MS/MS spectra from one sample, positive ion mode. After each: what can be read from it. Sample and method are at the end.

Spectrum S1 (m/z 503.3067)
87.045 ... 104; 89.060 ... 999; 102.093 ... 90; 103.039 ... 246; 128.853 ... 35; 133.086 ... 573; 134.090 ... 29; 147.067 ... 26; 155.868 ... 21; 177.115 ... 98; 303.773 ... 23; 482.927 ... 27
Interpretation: Tentative: undecaethylene glycol (C22H46O12, [M+H]+), OCCOCCOCCOCCOCCOCCOCCOCCOCCOCCOCCO, or a close isomer. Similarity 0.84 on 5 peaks. RT 2.3 min.
Peaks: 133.086 = C6H13O3+ | 89.060 = C4H9O2+ | 87.045 = C4H7O2+

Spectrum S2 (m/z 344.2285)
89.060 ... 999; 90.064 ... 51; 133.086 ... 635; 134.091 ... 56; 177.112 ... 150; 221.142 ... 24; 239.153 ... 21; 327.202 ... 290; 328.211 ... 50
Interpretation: Best structure, with high confidence: heptaethylene glycol, OCCOCCOCCOCCOCCOCCOCCO (C14H30O8, [M+NH4]+). (p = 0.96). RT 1.8 min.
Peaks: 327.202 = C14H31O8+ (NH3 lost) | 177.112 = C8H17O4+ from *CCOCCOCCOCCO | 133.086 = C6H13O3+ from *CCOCCOCCO | 89.060 = C4H9O2+ from *CCOCCO
Candidates for C14H30O8 [M+NH4]+, with the chance of each: heptaethylene glycol, OCCOCCOCCOCCOCCOCCOCCO 0.96 | other 0.04

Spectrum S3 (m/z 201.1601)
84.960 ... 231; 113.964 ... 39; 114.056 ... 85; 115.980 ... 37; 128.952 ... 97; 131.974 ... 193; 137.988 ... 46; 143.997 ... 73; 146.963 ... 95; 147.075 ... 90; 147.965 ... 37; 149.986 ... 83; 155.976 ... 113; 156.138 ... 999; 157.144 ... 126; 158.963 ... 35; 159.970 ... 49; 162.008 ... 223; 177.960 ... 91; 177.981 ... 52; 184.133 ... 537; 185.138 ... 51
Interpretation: Ion formula C10H21N2O2+; adduct and structure open. (p = 0.98). RT 1.9 min.
Peaks: 184.133 = C10H18NO2+ (NH3 lost) | 156.138 = C9H18NO+ (CH3NO lost) | 114.056 = C5H8NO2+ (C5H13N lost)

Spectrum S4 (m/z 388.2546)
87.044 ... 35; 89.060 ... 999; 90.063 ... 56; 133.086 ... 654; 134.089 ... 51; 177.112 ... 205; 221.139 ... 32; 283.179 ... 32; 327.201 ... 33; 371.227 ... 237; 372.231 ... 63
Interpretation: Best structure, with high confidence: Octaethylene glycol, OCCOCCOCCOCCOCCOCCOCCOCCO (C16H34O9, [M+NH4]+). (p = 0.90). RT 1.9 min.
Peaks: 371.227 = C16H35O9+ (NH3 lost) | 177.112 = C8H17O4+ from *CCOCCOCCOCCO | 133.086 = C6H13O3+ from *CCOCCOCCO | 89.060 = C4H9O2+ from *CCOCCO
Candidates for C16H34O9 [M+NH4]+, with the chance of each: Octaethylene glycol, OCCOCCOCCOCCOCCOCCOCCOCCO 0.90 | other 0.10

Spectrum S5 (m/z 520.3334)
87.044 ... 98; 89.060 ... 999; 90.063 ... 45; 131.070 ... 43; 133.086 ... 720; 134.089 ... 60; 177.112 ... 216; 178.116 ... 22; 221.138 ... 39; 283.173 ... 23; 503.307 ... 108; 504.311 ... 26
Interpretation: undecaethylene glycol, C22H46O12, [M+NH4]+, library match (level 2). SMILES C(COCCOCCO)OCCOCCOCCOCCOCCOCCOCCOCCO. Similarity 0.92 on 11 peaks. RT 2.3 min.
Peaks: 503.307 = C22H47O12+ (NH3 lost) | 221.138 = C10H21O5+ from *CCOCCOCCOCCOCCO | 177.112 = C8H17O4+ from *CCOCCOCCOCCO | 133.086 = C6H13O3+ from *CCOCCOCCO | 131.070 = C6H11O3+ | 89.060 = C4H9O2+ from *CCOCCO | 87.044 = C4H7O2+

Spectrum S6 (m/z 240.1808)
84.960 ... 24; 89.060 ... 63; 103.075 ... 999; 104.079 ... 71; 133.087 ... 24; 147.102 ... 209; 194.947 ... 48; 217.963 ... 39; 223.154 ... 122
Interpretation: Best structure, with high confidence: Tetraglyme, COCCOCCOCCOCCOC (C10H22O5, [M+NH4]+). (p = 0.96). RT 1.9 min.
Peaks: 223.154 = C10H23O5+ (NH3 lost) | 147.102 = C7H15O3+ from *CCOCCOCCOC | 103.075 = C5H11O2+ from *CCOCCOC | 89.060 = C4H9O2+ from *COCCOC
Candidates for C10H22O5 [M+NH4]+, with the chance of each: Tetraglyme, COCCOCCOCCOCCOC 0.96 | other 0.04

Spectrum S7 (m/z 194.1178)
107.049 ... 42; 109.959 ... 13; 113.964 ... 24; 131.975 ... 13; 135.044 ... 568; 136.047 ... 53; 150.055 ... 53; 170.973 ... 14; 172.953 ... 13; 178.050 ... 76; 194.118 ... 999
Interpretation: Ion formula C11H16NO2+; adduct and structure open. (p = 0.99). RT 1.5 min.
Peaks: 194.118 = precursor | 150.055 = C8H8NO2+ (C3H8 lost) | 135.044 = C8H7O2+ (C3H9N lost) | 107.049 = C7H7O+ (C4H9NO lost)

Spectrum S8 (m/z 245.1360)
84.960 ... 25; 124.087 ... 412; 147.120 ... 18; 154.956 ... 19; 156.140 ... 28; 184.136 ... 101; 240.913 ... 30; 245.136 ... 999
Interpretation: Best structure, with high confidence: Tetraglyme, COCCOCCOCCOCCOC (C10H22O5, [M+Na]+). Class: Organooxygen compounds. This ion alone may not settle the call. (p = 0.90). RT 1.9 min.

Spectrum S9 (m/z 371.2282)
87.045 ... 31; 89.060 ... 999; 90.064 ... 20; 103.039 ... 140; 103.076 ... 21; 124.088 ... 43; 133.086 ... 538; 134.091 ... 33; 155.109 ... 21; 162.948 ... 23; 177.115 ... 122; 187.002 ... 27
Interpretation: Best structure, with high confidence: Octaethylene glycol, OCCOCCOCCOCCOCCOCCOCCOCCO (C16H34O9, [M+H]+). (p = 0.90). RT 2.0 min.
Peaks: 133.086 = C6H13O3+ from *CCOCCOCCO | 103.039 = C4H7O3+ | 89.060 = C4H9O2+ from *CCOCCO
Candidates for C16H34O9 [M+H]+, with the chance of each: Octaethylene glycol, OCCOCCOCCOCCOCCOCCOCCOCCO 0.90 | other 0.10

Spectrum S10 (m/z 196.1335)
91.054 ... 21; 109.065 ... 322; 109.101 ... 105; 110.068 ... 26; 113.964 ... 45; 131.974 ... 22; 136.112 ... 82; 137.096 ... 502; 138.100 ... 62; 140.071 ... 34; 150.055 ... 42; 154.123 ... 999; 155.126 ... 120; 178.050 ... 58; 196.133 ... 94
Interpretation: Ion formula C11H18NO2+; adduct and structure open. (p = 1.00). RT 2.4 min.
Peaks: 196.133 = precursor | 154.123 = C9H16NO+ (C2H2O lost) | 137.096 = C9H13O+ (C2H5NO lost) | 136.112 = C9H14N+ (C2H4O2 lost) | 109.101 = C8H13+ (C3H5NO2 lost) | 109.065 = C7H9O+ (C4H9NO lost)

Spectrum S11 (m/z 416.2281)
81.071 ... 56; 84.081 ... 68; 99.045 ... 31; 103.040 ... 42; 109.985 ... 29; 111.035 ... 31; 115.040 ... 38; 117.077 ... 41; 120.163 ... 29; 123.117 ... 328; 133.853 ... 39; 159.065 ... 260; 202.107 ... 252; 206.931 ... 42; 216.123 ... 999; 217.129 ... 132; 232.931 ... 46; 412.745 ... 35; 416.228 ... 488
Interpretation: C20H34NO8+; most likely C20H33NO8 as [M+H]+. No structure assigned. (p = 0.92). RT 2.2 min.
Peaks: 416.228 = precursor | 216.123 = C10H18NO4+ | 202.107 = C9H16NO4+ | 159.065 = C7H11O4+ | 123.117 = C9H15+ | 103.040 = C4H7O3+ | 84.081 = C5H10N+ | 81.071 = C6H9+

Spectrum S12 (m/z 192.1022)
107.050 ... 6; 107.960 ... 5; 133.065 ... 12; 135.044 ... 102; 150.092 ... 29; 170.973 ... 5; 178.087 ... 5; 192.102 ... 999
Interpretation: Ion formula C11H14NO2+; adduct and structure open. (p = 0.99). RT 1.8 min.
Peaks: 192.102 = precursor | 178.087 = C10H12NO2+ (CH2 lost) | 150.092 = C9H12NO+ (C2H2O lost) | 135.044 = C8H7O2+ (C3H7N lost) | 133.065 = C9H9O+ (C2H5NO lost)

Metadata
Source: Zea mays with Bacillus subtilis
Acquired on: Q-Exactive
Preparation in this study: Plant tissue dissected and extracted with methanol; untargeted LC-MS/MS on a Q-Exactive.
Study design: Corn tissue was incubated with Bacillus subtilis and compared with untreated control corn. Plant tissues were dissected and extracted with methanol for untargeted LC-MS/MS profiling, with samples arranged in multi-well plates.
Treatment: Bacillus subtilis inoculation
Extract: methanol
Material: corn plant tissue
Project: Corn-Bacillus Interaction V
Keywords: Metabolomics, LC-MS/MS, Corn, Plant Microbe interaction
